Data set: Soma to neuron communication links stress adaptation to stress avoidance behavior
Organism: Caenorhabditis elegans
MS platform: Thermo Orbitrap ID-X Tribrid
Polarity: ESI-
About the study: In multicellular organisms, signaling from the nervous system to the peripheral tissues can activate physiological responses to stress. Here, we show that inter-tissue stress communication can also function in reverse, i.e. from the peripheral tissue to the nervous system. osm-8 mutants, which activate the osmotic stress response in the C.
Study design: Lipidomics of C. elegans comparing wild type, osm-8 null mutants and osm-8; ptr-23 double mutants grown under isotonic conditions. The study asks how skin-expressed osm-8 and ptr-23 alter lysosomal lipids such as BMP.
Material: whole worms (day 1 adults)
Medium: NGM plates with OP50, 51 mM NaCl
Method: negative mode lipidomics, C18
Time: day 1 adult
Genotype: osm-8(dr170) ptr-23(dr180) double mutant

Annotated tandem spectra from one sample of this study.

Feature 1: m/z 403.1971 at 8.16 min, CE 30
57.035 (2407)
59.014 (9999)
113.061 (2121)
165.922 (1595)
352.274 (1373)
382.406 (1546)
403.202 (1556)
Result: The ion is C19H31O9-. Confidence 0.93.
Annotated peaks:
- 403.202 precursor
- 113.061 C6H9O2-
- 59.014 C2H3O2-
- 57.035 C3H5O-

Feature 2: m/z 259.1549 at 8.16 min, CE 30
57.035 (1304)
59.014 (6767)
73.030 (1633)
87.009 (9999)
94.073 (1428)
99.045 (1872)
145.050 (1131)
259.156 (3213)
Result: The ion is C13H23O5-. Confidence 1.00.
Annotated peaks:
- 259.156 precursor
- 145.050 C6H9O4- (C7H14O lost)
- 99.045 C5H7O2- (C8H16O3 lost)
- 87.009 C3H3O3- (C10H20O2 lost)
- 73.030 C3H5O2- (C10H18O3 lost)
- 59.014 C2H3O2-
- 57.035 C3H5O-

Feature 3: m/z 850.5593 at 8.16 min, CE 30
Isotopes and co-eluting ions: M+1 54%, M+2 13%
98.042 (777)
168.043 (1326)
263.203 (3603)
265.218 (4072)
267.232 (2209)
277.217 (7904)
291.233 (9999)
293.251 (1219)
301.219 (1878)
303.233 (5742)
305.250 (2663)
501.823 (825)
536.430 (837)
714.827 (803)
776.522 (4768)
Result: Fragments are those of a phosphatidylcholine. Mass fits PC 37:6, C45H78NO8P, as [M+CH3COO]-.
Annotated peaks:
- 776.522 C44H75NO8P- (C3H6O2 lost)
- 303.233 C20H31O2-
- 291.233 C19H31O2-
- 277.217 C18H29O2-
- 267.232 C17H31O2-
- 265.218 C17H29O2-
- 168.043 C4H11NO4P-

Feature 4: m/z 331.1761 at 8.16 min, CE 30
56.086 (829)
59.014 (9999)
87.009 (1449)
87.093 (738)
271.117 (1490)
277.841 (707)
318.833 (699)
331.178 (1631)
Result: The ion is C16H27O7-. Confidence 0.98.
Annotated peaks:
- 331.178 precursor
- 87.009 C3H3O3-
- 59.014 C2H3O2-

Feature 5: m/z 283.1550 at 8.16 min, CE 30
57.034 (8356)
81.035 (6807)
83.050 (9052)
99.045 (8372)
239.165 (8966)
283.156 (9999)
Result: The ion is C15H23O5-. Confidence 0.98.
Annotated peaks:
- 283.156 precursor
- 239.165 C14H23O3- (CO2 lost)
- 99.045 C5H7O2- (C10H16O3 lost)
- 83.050 C5H7O-
- 81.035 C5H5O-
- 57.034 C3H5O-
